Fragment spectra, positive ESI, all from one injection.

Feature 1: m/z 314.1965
81.070 | 144 C6H9+
90.055 | 972 C3H8NO2+
95.086 | 263 C7H11+
119.086 | 111 C9H11+
161.133 | 282 C12H17+
179.143 | 151 C12H19O+
233.154 | 147 C15H21O2+ loss of CH7NO3
250.181 | 999 C15H24NO2+ loss of CH2O2 + H2O
268.191 | 675 C15H26NO3+ loss of CH2O2
296.186 | 394 C16H26NO4+ loss of H2O
Interpretation: C16H28NO5+; most likely C16H27NO5 as [M+H]+. No structure assigned. Likely class: Carboxylic acids and derivatives. Confidence 0.88. tR 9.1 min.

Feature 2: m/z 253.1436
67.055 | 51 C5H7+
95.086 | 280 C7H11+
109.101 | 336 C8H13+
113.096 | 382 C7H13O+
137.096 | 50 C9H13O+
141.055 | 39 C7H9O3+
153.055 | 221 C8H9O3+
179.070 | 116 C10H11O3+ loss of C4H10O
235.133 | 91 C14H19O3+ loss of H2O
253.144 | 999 precursor
Interpretation: C14H21O4+; most likely C14H20O4 as [M+H]+. No structure assigned. Confidence 0.83. tR 9.1 min.
Structure candidates for C14H20O4 [M+H]+, most likely first: 4-hydroxy-3-methyl-6-[(5R)-5-methyl-6-oxoheptyl]pyran-2-one, CC(=O)C(C)CCCCc1cc(O)c(C)c(=O)o1 (0.44); other (0.56)

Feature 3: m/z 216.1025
68.050 | 62 C4H6N+
91.054 | 178 C7H7+ benzyl/tropylium
96.089 | 47
103.054 | 134 C8H7+
107.049 | 80 C7H7O+
131.049 | 201 C9H7O+ loss of C4H7NO
132.959 | 50
168.081 | 151 C12H10N+ loss of CH4O2
170.097 | 999 C12H12N+ loss of CH2O2
216.102 | 716 precursor
Interpretation: [M+H]+ of 3-phenyl-2-pyrrolylpropanoic acid (C13H13NO2); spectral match. O=C(O)C(Cc1ccccc1)n1cccc1. Belongs to Phenylpropanoids and polyketides > Phenylpropanoic acids. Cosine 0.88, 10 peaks. tR 9.1 min.

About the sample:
Species: Bacteroides thetaiotaomicron
Instrument: Q Exactive
Method: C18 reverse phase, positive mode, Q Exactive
Time: 72 h
Treatment: Fries extract
Medium: PSB
Extract: C18 SPE, methanol-water (1:1)
Strain: VPI-5482
Project: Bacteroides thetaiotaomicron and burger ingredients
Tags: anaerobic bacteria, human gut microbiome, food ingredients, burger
